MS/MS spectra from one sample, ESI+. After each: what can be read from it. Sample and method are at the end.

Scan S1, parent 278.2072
- MODERATE [10 to 50%]: 72.081 [C4H10N+]	155.118	128.071 [C6H10NO2+]	130.086 [C6H12NO2+]	144.102 [C7H14NO2+]	146.165 [C7H20N3+]	70.066 [C4H8N+]	242.186
- MAJOR [over 50%]: 84.081 [C5H10N+]	129.139 [C7H17N2+]	112.112 [C7H14N+]	278.207 [precursor]	204.123 [C9H18NO4+]	186.112 [C9H16NO3+]
Interpretation: C12H28N3O4+; most likely C12H27N3O4 as [M+H]+. No structure assigned. RT 0.3 min.

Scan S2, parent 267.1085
- MINOR [up to 10%]: 101.060 [C5H9O2+]	136.062	150.077 [C5H12NO4+]	55.055 [C4H7+]	209.064	167.082 [C8H11N2O2+]
- MODERATE [10 to 50%]: 267.108 [precursor]	164.070 [C9H10NO2+]	152.057
- MAJOR [over 50%]: 208.060 [C10H10NO4+]
Interpretation: Level 4: C11H14N4O4 | [M+H]+. RT 0.4 min.

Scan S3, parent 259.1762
- MINOR [up to 10%]: 75.962	60.032
- MODERATE [10 to 50%]: 154.122 [C9H16NO+]	146.092 [C5H12N3O2+]	86.061 [C4H8NO+]	140.068	86.097 [C5H12N+]
- MAJOR [over 50%]: 200.128 [C10H18NO3+]	128.082 [C5H10N3O+]	259.176 [precursor]
Interpretation: C11H23N4O3+; most likely C11H22N4O3 as [M+H]+. No structure assigned. Likely class: Carboxylic acids and derivatives. RT 1.6 min.

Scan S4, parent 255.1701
- MINOR [up to 10%]: 56.050 [C3H6N+]	177.091 [C11H13O2+]	186.149 [C10H20NO2+]	159.117 [C12H15+]	121.101 [C9H13+]	238.163	133.101 [C10H13+]	185.133	235.988
- MODERATE [10 to 50%]: 194.154 [C12H20NO+]	255.171 [precursor]	81.070 [C6H9+]
- MAJOR [over 50%]: 237.160 [C13H21N2O2+]	168.138 [C10H18NO+]
Interpretation: The ion is C13H23N2O3+. RT 3.5 min.

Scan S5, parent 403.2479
- MINOR [up to 10%]: 119.086 [C9H11+]	339.233 [C23H31O2+]	173.096	135.080	93.070 [C7H9+]	107.086 [C8H11+]	227.143	157.101 [C12H13+]	133.101 [C10H13+]	109.101
- MODERATE [10 to 50%]: 367.226 [C24H31O3+]	385.237 [C24H33O4+]	349.216 [C24H29O2+]
- MAJOR [over 50%]: 403.246 [precursor]
Interpretation: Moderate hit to Dehydrocholic acid, CC(CCC(=O)O)C1CCC2C3C(=O)CC4CC(=O)CCC4(C)C3CC(=O)C12C; C24H34O5 as [M+H]+. The formula is firmer than the structure. Belongs to Lipids and lipid-like molecules > Steroids and steroid derivatives. RT 3.9 min.

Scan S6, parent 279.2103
- MINOR [up to 10%]: 169.101 [C13H13+]	183.117 [C14H15+]	91.055 [C7H7+]	109.102 [C8H13+]	223.147	119.086 [C9H11+]	232.137
- MODERATE [10 to 50%]: 81.071 [C6H9+]	95.086 [C7H11+]	67.055 [C5H7+]	149.023	121.101 [C9H13+]	197.133 [C15H17+]
- MAJOR [over 50%]: 279.210 [precursor]
Interpretation: The ion is C21H27+. RT 4.3 min.

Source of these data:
Sample origin: Rattus norvegicus
MS platform: Q Exactive
Study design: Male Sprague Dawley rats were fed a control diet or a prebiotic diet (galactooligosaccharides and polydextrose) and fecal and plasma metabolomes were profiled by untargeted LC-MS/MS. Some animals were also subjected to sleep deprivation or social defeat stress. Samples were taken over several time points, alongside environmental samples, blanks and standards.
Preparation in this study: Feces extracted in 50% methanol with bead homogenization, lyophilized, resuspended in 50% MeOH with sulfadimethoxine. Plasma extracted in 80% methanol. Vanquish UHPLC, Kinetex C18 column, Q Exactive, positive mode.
Run details: treatment: control diet; time: time point 4; material: feces; extract: methanol-water methanol-water (1:1); latitude and longitude as deposited: 42.06 N, 87.67 W; sleep: sleep deprivation; strain: Sprague Dawley; method: C18 reverse phase, positive mode, Q Exactive
Dataset: ONR Primary - Stool and Plasma
Keywords: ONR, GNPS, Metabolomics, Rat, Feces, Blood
